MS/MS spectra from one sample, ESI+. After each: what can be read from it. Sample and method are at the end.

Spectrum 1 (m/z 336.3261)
55.0547  216 C4H7+, 57.0704  305 C4H9+, 67.0546  442 C5H7+, 69.0702  641 C5H9+, 81.0701  813 C6H9+, 83.0857  603 C6H11+, 93.0699  185 C7H9+, 95.0856  999 C7H11+, 97.1013  539 C7H13+, 107.0856  201 C8H11+, 109.1013  588 C8H13+, 111.1171  184 C8H15+, 119.0856  175 C9H11+, 121.1012  318 C9H13+, 123.1169  340 C9H15+, 133.1011  212 C10H13+, 135.1169  298 C10H15+, 147.1170  200 C11H15+, 161.1325  186 C12H17+, 301.2892  474 C22H37+ (loss of H2O + NH3), 319.2997  908 C22H39O+ (loss of NH3), 336.3260  594 C22H42NO+ (precursor)
Interpretation: Composition C22H42NO+; not identified further. (p = 0.99). It comes off at 6.5 min.

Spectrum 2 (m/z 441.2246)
57.0703  21 C4H9+, 110.0235  23, 118.9940  19, 237.0884  37 C14H14NaO2+, 255.0985  113 C14H16NaO3+, 265.0832  21 C15H14NaO3+, 299.0891  62 C15H16NaO5+, 366.1844  22, 367.1510  69 C20H24NaO5+ (loss of C4H10O), 370.2995  22, 384.1543  111 C20H25NaO6+•, 385.1608  67 C20H26NaO6+ (loss of C4H8), 441.2244  999 C24H34NaO6+ (precursor)
Interpretation: Composition C24H34NaO6+; not identified further. Another ion of the same compound would help confirm this. (p = 0.90). It comes off at 6.7 min.

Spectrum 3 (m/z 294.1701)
51.0614  32, 57.0705  202 C4H9+, 58.0738  49, 79.9783  33, 108.0444  62 C6H6NO+, 136.0394  135 C7H6NO2+, 142.8290  35, 154.0498  290 C7H8NO3+, 182.0446  199 C8H8NO4+, 193.9135  43, 210.1126  666 C11H16NO3+ (loss of C5H8O), 238.1074  999 C12H16NO4+ (loss of C4H8), 279.1533  41, 283.1269  49, 294.1706  279 C16H24NO4+ (precursor)
Interpretation: Composition C16H24NO4+; not identified further. (p = 0.99). It comes off at 6.6 min.

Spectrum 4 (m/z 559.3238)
57.0703  999 C4H9+, 189.1270  22, 199.1111  37, 201.1271  49 C14H17O+, 211.1114  36, 229.1224  56 C15H17O2+, 267.1743  50 C19H23O+, 269.1533  26, 273.1853  35, 283.1700  23, 285.1845  113 C19H25O2+, 301.1803  29, 313.1789  48 C20H25O3+, 315.2316  23, 331.1905  22, 343.2274  75 C22H31O3+, 351.2320  24, 369.2411  83 C24H33O3+, 471.3088  80 C29H43O5+ (loss of C3H4O3), 499.3036  30, 531.3306  152 C31H47O7+ (loss of CO), 559.3242  60 C32H47O8+ (precursor)
Interpretation: Composition C32H47O8+; not identified further. Class: Prenol lipids. (p = 0.97). It comes off at 7.4 min.

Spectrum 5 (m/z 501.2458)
57.0703  113 C4H9+, 114.1010  12, 161.0211  28 C7H6NaO3+, 167.0679  55 C7H12NaO3+, 254.0911  36 C14H15NaO3+•, 271.0941  89 C14H16NaO4+, 283.0941  40 C15H16NaO4+, 299.0881  15 C15H16NaO5+, 306.2125  15, 356.1604  18, 357.1667  191 C19H26NaO5+, 367.1544  30, 374.0911  15, 441.2253  69 C24H34NaO6+ (loss of C2H4O2), 444.1757  21 C22H29NaO8+•, 445.1834  15 C22H30NaO8+ (loss of C4H8), 501.2456  999 C26H38NaO8+ (precursor)
Interpretation: C26H38NaO8+; most likely C26H38O8 as [M+Na]+. No structure assigned. (p = 0.96). It comes off at 7.0 min.

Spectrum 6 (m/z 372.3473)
55.0547  274 C4H7+, 57.0704  360 C4H9+, 67.0547  241 C5H7+, 69.0702  684 C5H9+, 71.0858  408 C5H11+, 81.0701  618 C6H9+, 83.0857  934 C6H11+, 85.1013  184 C6H13+, 95.0856  615 C7H11+, 97.1012  999 C7H13+, 109.1012  369 C8H13+, 111.1169  458 C8H15+, 121.1006  194 C9H13+, 123.1166  227 C9H15+, 133.1013  144, 135.1171  149 C10H15+, 147.1170  184, 175.1483  156, 301.2883  253, 319.2995  497, 336.3251  231, 354.3363  191
Interpretation: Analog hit: FA 22:1 amide | [M+H]+ | delta +34.0055 | +H2O2. So [M+H]+ of C22H45NO3. The scaffold is a hypothesis. It comes off at 6.5 min.

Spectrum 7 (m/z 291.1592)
57.0704  402 C4H9+, 83.0857  33 C6H11+, 93.0699  44 C7H9+, 111.0805  128 C7H11O+, 139.0751  31 C8H11O2+, 151.0751  29 C9H11O2+, 152.0831  46 C9H12O2+•, 161.0960  53 C11H13O+, 165.0909  60 C10H13O2+, 175.1116  27 C12H15O+, 181.0859  51 C10H13O3+, 189.0910  268 C12H13O2+, 189.1271  47 C13H17O+, 203.1064  31 C13H15O2+ (loss of C4H8O2), 207.1015  43 C12H15O3+ (loss of C5H8O), 217.0862  53 C13H13O3+ (loss of C4H10O), 217.1585  52 C15H21O+ (loss of C2H2O3), 235.0965  177 C13H15O4+ (loss of C4H8), 235.1334  33 C14H19O3+ (loss of C3H4O), 245.1533  159 C16H21O2+ (loss of CH2O2), 263.1644  146 C16H23O3+ (loss of CO), 291.1592  999 C17H23O4+ (precursor)
Interpretation: Composition C17H23O4+; not identified further. (p = 1.00). It comes off at 6.9 min.

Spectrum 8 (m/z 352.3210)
55.0547  77 C4H7+, 57.0703  83 C4H9+, 67.0546  500 C5H7+, 69.0701  270 C5H9+, 71.0859  81 C5H11+, 81.0701  793 C6H9+, 83.0857  201 C6H11+, 93.0699  105 C7H9+, 95.0856  999 C7H11+, 97.1013  212 C7H13+, 109.1012  500 C8H13+, 111.1168  73 C8H15+, 121.1012  182 C9H13+, 123.1167  265 C9H15+, 135.1166  94 C10H15+, 137.1325  128 C10H17+, 147.1170  76 C11H15+, 161.1326  73 C12H17+, 173.1329  82 C13H17+, 317.2839  195 C22H37O+ (loss of H2O + NH3), 335.2945  850 C22H39O2+ (loss of NH3), 352.3223  163 C22H42NO2+ (precursor)
Interpretation: Composition C22H42NO2+; not identified further. (p = 1.00). It comes off at 7.0 min.

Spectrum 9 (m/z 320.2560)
55.0548  53 C4H7+, 57.0703  55 C4H9+, 67.0547  179 C5H7+, 68.0580  78, 69.0704  35 C5H9+, 81.0700  332 C6H9+, 82.0733  73, 83.0854  59 C6H11+, 95.0857  293 C7H11+, 96.0893  177, 107.0859  58 C8H11+, 109.1012  163 C8H13+, 110.1046  117, 120.0878  33, 121.1012  41 C9H13+, 122.1047  33, 123.1167  85 C9H15+, 124.1204  45, 137.1329  41 C10H17+, 138.1357  34, 302.2924  109, 320.2561  999 C18H35NNaO2+ (precursor)
Interpretation: Composition C18H35NNaO2+; not identified further. Another ion of the same compound would help confirm this. (p = 0.96). It comes off at 6.5 min.

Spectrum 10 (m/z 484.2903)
57.0704  198 C4H9+, 69.0702  264 C5H9+, 97.0647  338 C6H9O+, 121.1011  480 C9H13+, 133.1010  104 C10H13+, 149.0960  999 C10H13O+, 151.0388  520 C8H7O3+, 161.1324  66 C12H17+, 167.1070  42 C10H15O2+, 177.0911  461 C11H13O2+, 179.1061  84 C11H15O2+, 189.1272  110 C13H17O+, 193.0856  41 C11H13O3+, 207.1017  440 C12H15O3+, 247.1331  156 C15H19O3+, 263.1631  69, 265.1424  77, 268.2842  41, 293.1745  905 C17H25O4+, 323.1878  43, 363.2147  94, 407.2422  241 C23H35O6+ (loss of C2H7NO2)
Interpretation: C25H42NO8+; most likely C25H38O8 as [M+NH4]+. No structure assigned. (p = 0.91). It comes off at 7.2 min.

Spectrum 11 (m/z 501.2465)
57.0704  81 C4H9+, 161.0210  38 C7H6NaO3+, 167.0678  72 C7H12NaO3+, 205.1219  8 C13H17O2+, 246.0860  8, 254.0907  42 C14H15NaO3+•, 255.0992  24 C14H16NaO3+, 261.1123  14 C15H17O4+, 271.0941  170 C14H16NaO4+, 283.0938  73 C15H16NaO4+, 299.0891  19 C15H16NaO5+, 300.0969  14, 339.1552  16, 356.1609  40 C19H25NaO5+•, 357.1669  105 C19H26NaO5+, 367.1520  52 C20H24NaO5+, 384.1550  12, 415.1713  10 C21H28NaO7+ (loss of C5H10O), 427.1722  17 C22H28NaO7+ (loss of C4H10O), 441.2246  48 C24H34NaO6+ (loss of C2H4O2), 444.1747  37 C22H29NaO8+•, 501.2459  999 C26H38NaO8+ (precursor)
Interpretation: C26H38NaO8+; most likely C26H38O8 as [M+Na]+. No structure assigned. (p = 0.96). It comes off at 6.6 min.

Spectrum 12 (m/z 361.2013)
57.0704  298 C4H9+, 66.0075  29, 66.0197  33, 233.1538  999 C15H21O2+, 245.1171  132 C15H17O3+, 281.9122  37, 287.1287  59 C17H19O4+ (loss of C4H10O), 287.1636  158 C18H23O3+ (loss of C3H6O2), 305.1752  299 C18H25O4+ (loss of C3H4O), 315.1953  42 C20H27O3+ (loss of CH2O2), 317.1725  35, 361.2035  49 C21H29O5+ (precursor)
Interpretation: Composition C21H29O5+; not identified further. (p = 0.97). It comes off at 6.6 min.

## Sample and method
Source given for the study: environmental samples
MS platform: Q Exactive
Study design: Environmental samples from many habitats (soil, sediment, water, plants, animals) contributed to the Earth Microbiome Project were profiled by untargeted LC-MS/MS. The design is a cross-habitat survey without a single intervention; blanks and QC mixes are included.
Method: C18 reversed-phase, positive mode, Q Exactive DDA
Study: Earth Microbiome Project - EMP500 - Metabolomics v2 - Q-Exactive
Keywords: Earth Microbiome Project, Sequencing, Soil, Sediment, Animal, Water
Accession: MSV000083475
